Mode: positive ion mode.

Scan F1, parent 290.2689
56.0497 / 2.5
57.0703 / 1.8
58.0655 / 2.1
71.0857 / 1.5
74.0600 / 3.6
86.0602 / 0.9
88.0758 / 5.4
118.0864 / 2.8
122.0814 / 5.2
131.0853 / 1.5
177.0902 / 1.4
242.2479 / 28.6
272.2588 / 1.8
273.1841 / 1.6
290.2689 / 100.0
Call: The ion is C16H36NO3+. Estimated probability 0.99. It comes off at 739 s. Energy setting: 32.
Fragment ions: 290.2689: precursor; 272.2588: C16H34NO2+ loss of H2O; 242.2479: C15H32NO+ loss of CH4O2; 122.0814: C4H12NO3+ loss of C12H24; 118.0864: C5H12NO2+ loss of C11H24O; 88.0758: C4H10NO+; 74.0600: C3H8NO+; 71.0857: C5H11+; 58.0655: C3H8N+; 57.0703: C4H9+; 56.0497: C3H6N+

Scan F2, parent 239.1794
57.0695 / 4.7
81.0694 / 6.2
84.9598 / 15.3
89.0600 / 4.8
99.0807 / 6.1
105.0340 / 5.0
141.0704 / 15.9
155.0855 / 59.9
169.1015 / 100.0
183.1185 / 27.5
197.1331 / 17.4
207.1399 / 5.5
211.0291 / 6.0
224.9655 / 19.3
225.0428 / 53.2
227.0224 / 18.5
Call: The ion is C18H23+. Estimated probability 0.99. It comes off at 725 s. Energy setting: 32.
Fragment ions: 197.1331: C15H17+ loss of C3H6; 169.1015: C13H13+ loss of C5H10; 155.0855: C12H11+ loss of C6H12; 141.0704: C11H9+ loss of C7H14; 81.0694: C6H9+ loss of C12H14; 57.0695: C4H9+ loss of C14H14

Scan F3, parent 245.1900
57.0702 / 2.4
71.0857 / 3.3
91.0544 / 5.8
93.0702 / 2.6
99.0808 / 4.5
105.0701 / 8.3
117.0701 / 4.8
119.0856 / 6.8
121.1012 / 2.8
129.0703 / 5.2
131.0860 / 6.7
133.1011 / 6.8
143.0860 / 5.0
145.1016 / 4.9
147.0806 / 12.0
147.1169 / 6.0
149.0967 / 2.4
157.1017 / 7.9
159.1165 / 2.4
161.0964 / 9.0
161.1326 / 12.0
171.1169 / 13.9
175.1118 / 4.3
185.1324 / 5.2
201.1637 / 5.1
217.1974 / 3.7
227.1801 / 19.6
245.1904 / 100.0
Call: The ion is C17H25O+. Estimated probability 1.00. It comes off at 732 s. Energy setting: 32.
Fragment ions: 245.1904: precursor; 227.1801: C17H23+ loss of H2O; 201.1637: C15H21+ loss of C2H4O; 185.1324: C14H17+ loss of C3H8O; 175.1118: C12H15O+ loss of C5H10; 171.1169: C13H15+ loss of C4H10O; 161.1326: C12H17+ loss of C5H8O; 161.0964: C11H13O+ loss of C6H12; 159.1165: C12H15+ loss of C5H10O; 157.1017: C12H13+ loss of C5H12O; 149.0967: C10H13O+ loss of C7H12; 147.1169: C11H15+ loss of C6H10O; 147.0806: C10H11O+ loss of C7H14; 145.1016: C11H13+ loss of C6H12O; 143.0860: C11H11+ loss of C6H14O; 133.1011: C10H13+ loss of C7H12O; 131.0860: C10H11+ loss of C7H14O; 129.0703: C10H9+ loss of C7H16O; 121.1012: C9H13+ loss of C8H12O; 119.0856: C9H11+ loss of C8H14O; 117.0701: C9H9+ loss of C8H16O; 105.0701: C8H9+ loss of C9H16O; 99.0808: C6H11O+ loss of C11H14; 93.0702: C7H9+ loss of C10H16O; 91.0544: C7H7+ loss of C10H18O; 71.0857: C5H11+ loss of C12H14O; 57.0702: C4H9+ loss of C13H16O

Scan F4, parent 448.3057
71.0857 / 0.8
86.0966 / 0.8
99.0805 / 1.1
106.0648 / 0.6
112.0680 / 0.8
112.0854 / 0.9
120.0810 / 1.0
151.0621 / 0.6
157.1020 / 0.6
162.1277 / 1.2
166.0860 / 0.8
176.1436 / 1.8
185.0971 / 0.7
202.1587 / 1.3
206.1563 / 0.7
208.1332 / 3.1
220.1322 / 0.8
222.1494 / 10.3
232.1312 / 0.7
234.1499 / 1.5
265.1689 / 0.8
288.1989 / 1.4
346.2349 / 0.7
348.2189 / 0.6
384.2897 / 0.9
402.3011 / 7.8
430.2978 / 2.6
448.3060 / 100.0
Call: The ion is C26H42NO5+. Estimated probability 0.97. It comes off at 727 s. Energy setting: 32.
Fragment ions: 448.3060: precursor; 402.3011: C25H40NO3+ loss of CH2O2; 384.2897: C25H38NO2+ loss of CH2O2 + H2O; 234.1499: C14H20NO2+; 222.1494: C13H20NO2+; 208.1332: C12H18NO2+; 202.1587: C14H20N+; 185.0971: C13H13O+; 176.1436: C12H18N+; 166.0860: C9H12NO2+; 162.1277: C11H16N+; 157.1020: C12H13+; 120.0810: C8H10N+; 106.0648: C7H8N+; 99.0805: C6H11O+; 86.0966: C5H12N+; 71.0857: C5H11+

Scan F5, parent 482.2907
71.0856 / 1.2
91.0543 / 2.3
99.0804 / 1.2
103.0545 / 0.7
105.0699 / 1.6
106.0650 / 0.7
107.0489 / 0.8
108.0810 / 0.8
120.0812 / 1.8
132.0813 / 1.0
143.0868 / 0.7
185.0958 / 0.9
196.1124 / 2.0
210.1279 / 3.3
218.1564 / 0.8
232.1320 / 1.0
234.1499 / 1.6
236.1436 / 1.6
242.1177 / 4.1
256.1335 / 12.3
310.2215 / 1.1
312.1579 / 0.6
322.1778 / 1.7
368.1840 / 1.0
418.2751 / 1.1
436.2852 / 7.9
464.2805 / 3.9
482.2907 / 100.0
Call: The ion is C29H40NO5+. Estimated probability 0.98. It comes off at 735 s. Energy setting: 32.
Fragment ions: 482.2907: precursor; 464.2805: C29H38NO4+ loss of H2O; 436.2852: C28H38NO3+ loss of CH2O2; 418.2751: C28H36NO2+ loss of CH2O2 + H2O; 322.1778: C18H26O5+•; 256.1335: C16H18NO2+; 242.1177: C15H16NO2+; 236.1436: C17H18N+; 234.1499: C14H20NO2+; 210.1279: C15H16N+; 196.1124: C14H14N+; 185.0958: C13H13O+; 132.0813: C9H10N+; 120.0812: C8H10N+; 108.0810: C7H10N+; 107.0489: C7H7O+; 106.0650: C7H8N+; 105.0699: C8H9+; 103.0545: C8H7+; 99.0804: C6H11O+; 91.0543: C7H7+; 71.0856: C5H11+

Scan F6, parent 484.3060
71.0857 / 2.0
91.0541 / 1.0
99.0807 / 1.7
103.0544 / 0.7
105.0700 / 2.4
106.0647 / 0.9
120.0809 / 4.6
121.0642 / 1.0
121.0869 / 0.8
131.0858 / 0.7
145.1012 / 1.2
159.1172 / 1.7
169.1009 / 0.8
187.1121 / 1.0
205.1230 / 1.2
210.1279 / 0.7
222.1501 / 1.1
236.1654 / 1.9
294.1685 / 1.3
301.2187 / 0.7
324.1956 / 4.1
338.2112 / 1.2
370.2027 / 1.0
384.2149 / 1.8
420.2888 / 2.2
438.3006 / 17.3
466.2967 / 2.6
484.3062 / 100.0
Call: The ion is C29H42NO5+. Estimated probability 0.99. It comes off at 728 s. Energy setting: 32.
Fragment ions: 484.3062: precursor; 466.2967: C29H40NO4+ loss of H2O; 438.3006: C28H40NO3+ loss of CH2O2; 420.2888: C28H38NO2+ loss of CH2O2 + H2O; 370.2027: C22H28NO4+ loss of C7H14O; 338.2112: C22H28NO2+ loss of C7H14O3; 324.1956: C21H26NO2+ loss of C8H16O3; 236.1654: C14H22NO2+; 205.1230: C13H17O2+; 187.1121: C13H15O+; 169.1009: C13H13+; 159.1172: C12H15+; 145.1012: C11H13+; 121.0642: C8H9O+; 120.0809: C8H10N+; 106.0647: C7H8N+; 105.0700: C8H9+; 99.0807: C6H11O+; 91.0541: C7H7+; 71.0857: C5H11+

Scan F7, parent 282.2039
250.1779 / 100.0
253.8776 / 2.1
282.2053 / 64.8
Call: Unknown. It comes off at 736 s. Energy setting: 32.

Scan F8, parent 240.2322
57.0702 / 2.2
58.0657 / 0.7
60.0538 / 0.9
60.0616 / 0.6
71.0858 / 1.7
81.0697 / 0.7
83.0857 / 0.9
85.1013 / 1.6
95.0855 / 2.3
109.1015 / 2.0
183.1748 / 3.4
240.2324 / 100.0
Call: The ion is C15H30NO+. Estimated probability 1.00. It comes off at 735 s. Energy setting: 32.
Fragment ions: 240.2324: precursor; 183.1748: C12H23O+ loss of C3H7N; 109.1015: C8H13+ loss of C7H17NO; 95.0855: C7H11+ loss of C8H19NO; 85.1013: C6H13+ loss of C9H17NO; 83.0857: C6H11+ loss of C9H19NO; 81.0697: C6H9+ loss of C9H21NO; 71.0858: C5H11+ loss of C10H19NO; 58.0657: C3H8N+ loss of C12H22O; 57.0702: C4H9+ loss of C11H21NO

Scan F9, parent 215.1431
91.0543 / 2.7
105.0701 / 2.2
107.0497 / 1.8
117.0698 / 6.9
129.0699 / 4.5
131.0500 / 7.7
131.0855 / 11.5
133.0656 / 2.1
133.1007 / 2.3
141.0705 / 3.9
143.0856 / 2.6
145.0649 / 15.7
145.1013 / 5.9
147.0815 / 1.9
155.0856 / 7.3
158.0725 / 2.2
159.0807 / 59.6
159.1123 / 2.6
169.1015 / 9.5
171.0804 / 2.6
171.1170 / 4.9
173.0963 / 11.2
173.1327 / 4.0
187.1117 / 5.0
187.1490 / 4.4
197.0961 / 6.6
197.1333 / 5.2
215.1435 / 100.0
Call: The ion is C15H19O+. Possibly formed in the source. Estimated probability 1.00. It comes off at 732 s. Energy setting: 32.
Fragment ions: 215.1435: precursor; 197.1333: C15H17+ loss of H2O; 187.1490: C14H19+ loss of CO; 187.1117: C13H15O+ loss of C2H4; 173.1327: C13H17+ loss of C2H2O; 173.0963: C12H13O+ loss of C3H6; 171.1170: C13H15+ loss of C2H4O; 171.0804: C12H11O+ loss of C3H8; 169.1015: C13H13+ loss of C2H6O; 159.0807: C11H11O+ loss of C4H8; 155.0856: C12H11+ loss of C3H8O; 145.1013: C11H13+ loss of C4H6O; 145.0649: C10H9O+ loss of C5H10; 143.0856: C11H11+ loss of C4H8O; 141.0705: C11H9+ loss of C4H10O; 131.0855: C10H11+ loss of C5H8O; 131.0500: C9H7O+ loss of C6H12; 129.0699: C10H9+ loss of C5H10O; 117.0698: C9H9+ loss of C6H10O; 91.0543: C7H7+ loss of C8H12O

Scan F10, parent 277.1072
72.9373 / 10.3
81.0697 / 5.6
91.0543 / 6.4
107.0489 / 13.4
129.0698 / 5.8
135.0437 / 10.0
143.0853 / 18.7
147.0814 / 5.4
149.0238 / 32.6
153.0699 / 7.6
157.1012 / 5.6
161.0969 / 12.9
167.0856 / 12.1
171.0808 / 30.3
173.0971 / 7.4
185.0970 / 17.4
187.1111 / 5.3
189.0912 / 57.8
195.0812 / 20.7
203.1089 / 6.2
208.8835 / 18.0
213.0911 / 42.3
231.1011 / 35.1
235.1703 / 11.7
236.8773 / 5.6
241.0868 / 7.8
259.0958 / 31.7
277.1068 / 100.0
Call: C15H17O5+; most likely C15H16O5 as [M+H]+. No structure assigned. Estimated probability 0.91. It comes off at 742 s. Energy setting: 32.
Fragment ions: 277.1068: precursor; 259.0958: C15H15O4+ loss of H2O; 241.0868: C15H13O3+ loss of 2 H2O; 231.1011: C14H15O3+ loss of CH2O2; 213.0911: C14H13O2+ loss of CH2O2 + H2O; 195.0812: C14H11O+ loss of CH6O4; 189.0912: C12H13O2+ loss of C3H4O3; 187.1111: C13H15O+ loss of C2H2O4; 185.0970: C13H13O+ loss of C2H4O4; 173.0971: C12H13O+ loss of C3H4O4; 171.0808: C12H11O+ loss of C3H6O4; 167.0856: C13H11+ loss of C2H6O5; 161.0969: C11H13O+ loss of C4H4O4; 157.1012: C12H13+ loss of C3H4O5; 153.0699: C12H9+ loss of C3H8O5; 149.0238: C8H5O3+ loss of C7H12O2; 147.0814: C10H11O+ loss of C5H6O4; 143.0853: C11H11+ loss of C4H6O5; 135.0437: C8H7O2+ loss of C7H10O3; 129.0698: C10H9+ loss of C5H8O5; 107.0489: C7H7O+ loss of C8H10O4; 91.0543: C7H7+ loss of C8H10O5; 81.0697: C6H9+ loss of C9H8O5

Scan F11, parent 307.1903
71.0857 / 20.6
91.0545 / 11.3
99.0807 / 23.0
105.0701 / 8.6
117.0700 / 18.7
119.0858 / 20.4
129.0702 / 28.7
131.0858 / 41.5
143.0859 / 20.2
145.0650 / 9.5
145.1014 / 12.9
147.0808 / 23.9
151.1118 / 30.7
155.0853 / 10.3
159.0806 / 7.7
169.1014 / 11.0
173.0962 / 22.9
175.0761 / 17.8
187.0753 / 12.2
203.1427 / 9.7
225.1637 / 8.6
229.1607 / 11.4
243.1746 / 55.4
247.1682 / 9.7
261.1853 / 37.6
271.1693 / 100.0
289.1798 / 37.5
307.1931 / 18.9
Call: The ion is C18H27O4+. Estimated probability 1.00. It comes off at 730 s. Energy setting: 32.
Fragment ions: 307.1931: precursor; 289.1798: C18H25O3+ loss of H2O; 271.1693: C18H23O2+ loss of 2 H2O; 261.1853: C17H25O2+ loss of CH2O2; 243.1746: C17H23O+ loss of CH2O2 + H2O; 225.1637: C17H21+ loss of CH6O4; 203.1427: C14H19O+ loss of C4H8O3; 175.0761: C11H11O2+ loss of C7H16O2; 173.0962: C12H13O+ loss of C6H14O3; 159.0806: C11H11O+ loss of C7H16O3; 155.0853: C12H11+ loss of C6H16O4; 151.1118: C10H15O+ loss of C8H12O3; 147.0808: C10H11O+ loss of C8H16O3; 145.1014: C11H13+ loss of C7H14O4; 145.0650: C10H9O+ loss of C8H18O3; 143.0859: C11H11+ loss of C7H16O4; 131.0858: C10H11+ loss of C8H16O4; 129.0702: C10H9+ loss of C8H18O4; 119.0858: C9H11+ loss of C9H16O4; 117.0700: C9H9+ loss of C9H18O4; 105.0701: C8H9+; 99.0807: C6H11O+; 91.0545: C7H7+; 71.0857: C5H11+

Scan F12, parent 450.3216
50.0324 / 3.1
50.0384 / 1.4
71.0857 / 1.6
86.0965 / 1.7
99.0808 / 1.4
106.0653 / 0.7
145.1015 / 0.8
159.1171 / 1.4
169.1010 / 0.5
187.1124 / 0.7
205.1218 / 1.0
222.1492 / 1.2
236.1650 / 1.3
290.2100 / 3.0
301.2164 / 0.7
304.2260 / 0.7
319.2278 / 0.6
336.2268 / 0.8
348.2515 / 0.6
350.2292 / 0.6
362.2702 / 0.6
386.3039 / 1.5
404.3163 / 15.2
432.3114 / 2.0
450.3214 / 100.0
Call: The ion is C26H44NO5+. Estimated probability 0.98. It comes off at 718 s. Energy setting: 32.
Fragment ions: 450.3214: precursor; 432.3114: C26H42NO4+ loss of H2O; 404.3163: C25H42NO3+ loss of CH2O2; 319.2278: C20H31O3+ loss of C6H13NO2; 301.2164: C20H29O2+ loss of C6H15NO3; 236.1650: C14H22NO2+; 222.1492: C13H20NO2+; 205.1218: C13H17O2+; 187.1124: C13H15O+; 159.1171: C12H15+; 145.1015: C11H13+; 106.0653: C7H8N+; 99.0808: C6H11O+; 86.0965: C5H12N+; 71.0857: C5H11+

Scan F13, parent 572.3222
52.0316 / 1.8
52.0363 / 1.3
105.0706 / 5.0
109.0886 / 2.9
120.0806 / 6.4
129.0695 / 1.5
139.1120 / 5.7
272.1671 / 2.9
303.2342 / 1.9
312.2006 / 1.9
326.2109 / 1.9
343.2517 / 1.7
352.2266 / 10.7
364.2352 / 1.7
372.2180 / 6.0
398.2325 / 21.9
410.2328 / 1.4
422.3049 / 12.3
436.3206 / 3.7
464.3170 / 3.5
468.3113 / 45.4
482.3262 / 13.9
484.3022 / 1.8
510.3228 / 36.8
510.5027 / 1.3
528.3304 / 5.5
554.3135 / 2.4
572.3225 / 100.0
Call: Best ion formula, uncertain: C32H46NO8+. Estimated probability 0.59. It comes off at 726 s. Energy setting: 32.
Fragment ions: 572.3225: precursor; 554.3135: C32H44NO7+ loss of H2O; 510.3228: C31H44NO5+ loss of CH2O3; 482.3262: C30H44NO4+ loss of C2H2O4; 468.3113: C29H42NO4+ loss of C3H4O4; 464.3170: C30H42NO3+ loss of C2H4O5; 436.3206: C29H42NO2+ loss of C3H4O6; 422.3049: C28H40NO2+ loss of C4H6O6; 398.2325: C24H32NO4+ loss of C8H14O4; 372.2180: C22H30NO4+; 352.2266: C23H30NO2+; 326.2109: C21H28NO2+; 139.1120: C9H15O+; 120.0806: C8H10N+; 105.0706: C8H9+

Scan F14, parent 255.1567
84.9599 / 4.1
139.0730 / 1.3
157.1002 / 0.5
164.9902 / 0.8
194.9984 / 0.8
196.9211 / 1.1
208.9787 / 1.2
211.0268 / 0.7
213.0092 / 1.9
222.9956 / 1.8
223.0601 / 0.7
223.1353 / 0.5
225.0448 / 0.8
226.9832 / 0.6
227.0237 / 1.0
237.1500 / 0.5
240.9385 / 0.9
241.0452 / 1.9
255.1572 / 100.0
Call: No confident match or formula. It comes off at 736 s. Energy setting: 32.

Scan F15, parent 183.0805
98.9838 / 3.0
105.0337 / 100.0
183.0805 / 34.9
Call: The ion is C13H11O+. Estimated probability 1.00. It comes off at 726 s. Energy setting: 32.
Fragment ions: 183.0805: precursor; 105.0337: C7H5O+ loss of C6H6

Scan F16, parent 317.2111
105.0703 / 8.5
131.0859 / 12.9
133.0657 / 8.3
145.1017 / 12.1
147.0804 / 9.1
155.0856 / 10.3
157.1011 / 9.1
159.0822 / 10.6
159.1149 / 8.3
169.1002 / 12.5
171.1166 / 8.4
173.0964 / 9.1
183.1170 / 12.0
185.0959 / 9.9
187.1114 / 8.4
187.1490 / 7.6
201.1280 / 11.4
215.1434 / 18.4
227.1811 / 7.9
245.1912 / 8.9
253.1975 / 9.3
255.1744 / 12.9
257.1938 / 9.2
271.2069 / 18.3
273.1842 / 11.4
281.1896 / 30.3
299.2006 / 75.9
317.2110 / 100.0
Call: The ion is C20H29O3+. Possibly formed in the source. Estimated probability 1.00. It comes off at 732 s. Energy setting: 32.
Fragment ions: 317.2110: precursor; 299.2006: C20H27O2+ loss of H2O; 281.1896: C20H25O+ loss of 2 H2O; 273.1842: C18H25O2+ loss of C2H4O; 271.2069: C19H27O+ loss of CH2O2; 255.1744: C18H23O+ loss of C2H6O2; 245.1912: C17H25O+ loss of C3H4O2; 215.1434: C15H19O+ loss of C5H10O2; 201.1280: C14H17O+ loss of C6H12O2; 187.1490: C14H19+ loss of C6H10O3; 187.1114: C13H15O+ loss of C7H14O2; 185.0959: C13H13O+ loss of C7H16O2; 183.1170: C14H15+ loss of C6H14O3; 173.0964: C12H13O+ loss of C8H16O2; 171.1166: C13H15+ loss of C7H14O3; 157.1011: C12H13+ loss of C8H16O3; 155.0856: C12H11+ loss of C8H18O3; 147.0804: C10H11O+ loss of C10H18O2; 145.1017: C11H13+ loss of C9H16O3; 133.0657: C9H9O+ loss of C11H20O2; 131.0859: C10H11+ loss of C10H18O3; 105.0703: C8H9+

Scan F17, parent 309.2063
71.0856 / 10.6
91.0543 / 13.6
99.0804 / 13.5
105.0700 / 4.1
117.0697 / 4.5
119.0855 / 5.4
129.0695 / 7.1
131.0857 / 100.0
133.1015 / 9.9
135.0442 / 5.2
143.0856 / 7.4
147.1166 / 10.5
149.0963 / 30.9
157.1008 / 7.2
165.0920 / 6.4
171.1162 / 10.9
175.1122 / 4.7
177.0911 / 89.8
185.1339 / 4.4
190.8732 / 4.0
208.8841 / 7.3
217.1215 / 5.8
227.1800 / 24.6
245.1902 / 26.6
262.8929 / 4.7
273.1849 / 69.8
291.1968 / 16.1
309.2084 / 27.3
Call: The ion is C18H29O4+. Estimated probability 0.99. It comes off at 738 s. Energy setting: 32.
Fragment ions: 309.2084: precursor; 291.1968: C18H27O3+ loss of H2O; 273.1849: C18H25O2+ loss of 2 H2O; 245.1902: C17H25O+ loss of CH2O2 + H2O; 227.1800: C17H23+ loss of CH6O4; 177.0911: C11H13O2+ loss of C7H16O2; 175.1122: C12H15O+ loss of C6H14O3; 165.0920: C10H13O2+ loss of C8H16O2; 157.1008: C12H13+ loss of C6H16O4; 149.0963: C10H13O+ loss of C8H16O3; 147.1166: C11H15+ loss of C7H14O4; 143.0856: C11H11+ loss of C7H18O4; 135.0442: C8H7O2+ loss of C10H22O2; 133.1015: C10H13+ loss of C8H16O4; 131.0857: C10H11+ loss of C8H18O4; 129.0695: C10H9+ loss of C8H20O4; 119.0855: C9H11+ loss of C9H18O4; 117.0697: C9H9+ loss of C9H20O4; 105.0700: C8H9+; 99.0804: C6H11O+; 91.0543: C7H7+; 71.0856: C5H11+

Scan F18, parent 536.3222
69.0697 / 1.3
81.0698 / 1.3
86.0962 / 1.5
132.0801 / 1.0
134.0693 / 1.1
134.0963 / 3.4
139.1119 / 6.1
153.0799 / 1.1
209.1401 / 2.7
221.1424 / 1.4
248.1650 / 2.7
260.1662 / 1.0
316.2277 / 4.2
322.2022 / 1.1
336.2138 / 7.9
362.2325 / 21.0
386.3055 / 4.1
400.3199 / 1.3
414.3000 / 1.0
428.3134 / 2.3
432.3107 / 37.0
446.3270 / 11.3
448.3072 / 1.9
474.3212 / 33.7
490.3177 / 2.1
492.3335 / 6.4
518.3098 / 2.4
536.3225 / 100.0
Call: Best formula C29H45NO8 as [M+H]+; not identified further. It comes off at 726 s. Energy setting: 32.
Fragment ions: 536.3225: precursor; 492.3335: C28H46NO6+ loss of CO2; 490.3177: C28H44NO6+ loss of CH2O2; 474.3212: C28H44NO5+ loss of CH2O3; 448.3072: C26H42NO5+ loss of C3H4O3; 446.3270: C27H44NO4+ loss of C2H2O4; 432.3107: C26H42NO4+ loss of C3H4O4; 386.3055: C25H40NO2+ loss of C4H6O6; 362.2325: C21H32NO4+ loss of C8H14O4; 316.2277: C20H30NO2+; 248.1650: C15H22NO2+; 139.1119: C9H15O+; 134.0963: C9H12N+

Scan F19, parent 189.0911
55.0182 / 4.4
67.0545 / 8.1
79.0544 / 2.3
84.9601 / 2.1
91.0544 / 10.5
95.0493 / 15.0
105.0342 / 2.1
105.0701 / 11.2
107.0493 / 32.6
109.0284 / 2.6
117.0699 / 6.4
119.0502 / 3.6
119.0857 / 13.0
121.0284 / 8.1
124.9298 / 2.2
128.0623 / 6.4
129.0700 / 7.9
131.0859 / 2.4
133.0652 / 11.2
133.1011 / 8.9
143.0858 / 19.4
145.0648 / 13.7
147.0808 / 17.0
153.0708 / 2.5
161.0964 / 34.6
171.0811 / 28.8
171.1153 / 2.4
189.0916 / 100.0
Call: The ion is C12H13O2+. Estimated probability 1.00. It comes off at 732 s. Energy setting: 32.
Fragment ions: 189.0916: precursor; 171.0811: C12H11O+ loss of H2O; 161.0964: C11H13O+ loss of CO; 153.0708: C12H9+ loss of 2 H2O; 147.0808: C10H11O+ loss of C2H2O; 145.0648: C10H9O+ loss of C2H4O; 143.0858: C11H11+ loss of CH2O2; 133.1011: C10H13+ loss of C2O2; 133.0652: C9H9O+ loss of C3H4O; 131.0859: C10H11+ loss of C2H2O2; 129.0700: C10H9+ loss of C2H4O2; 128.0623: C10H8+•; 121.0284: C7H5O2+ loss of C5H8; 119.0857: C9H11+ loss of C3H2O2; 119.0502: C8H7O+ loss of C4H6O; 117.0699: C9H9+ loss of C3H4O2; 109.0284: C6H5O2+ loss of C6H8; 107.0493: C7H7O+ loss of C5H6O; 105.0701: C8H9+ loss of C4H4O2; 105.0342: C7H5O+ loss of C5H8O; 95.0493: C6H7O+ loss of C6H6O; 91.0544: C7H7+ loss of C5H6O2; 79.0544: C6H7+ loss of C6H6O2; 67.0545: C5H7+ loss of C7H6O2; 55.0182: C3H3O+ loss of C9H10O

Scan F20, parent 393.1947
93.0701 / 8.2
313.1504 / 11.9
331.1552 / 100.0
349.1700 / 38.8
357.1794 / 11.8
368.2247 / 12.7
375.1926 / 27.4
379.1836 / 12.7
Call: Unknown. It comes off at 737 s. Energy setting: 32.

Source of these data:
Organism: Homo sapiens
Mass spectrometer: Thermo Q Exactive HF-X Orbitrap
Preparation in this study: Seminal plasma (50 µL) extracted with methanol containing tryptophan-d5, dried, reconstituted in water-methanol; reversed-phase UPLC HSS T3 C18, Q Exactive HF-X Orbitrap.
Clinical group: low semen quality
Birth outcome: Not-live birth
Material: seminal plasma
This injection: seminal quality: LSQ
Data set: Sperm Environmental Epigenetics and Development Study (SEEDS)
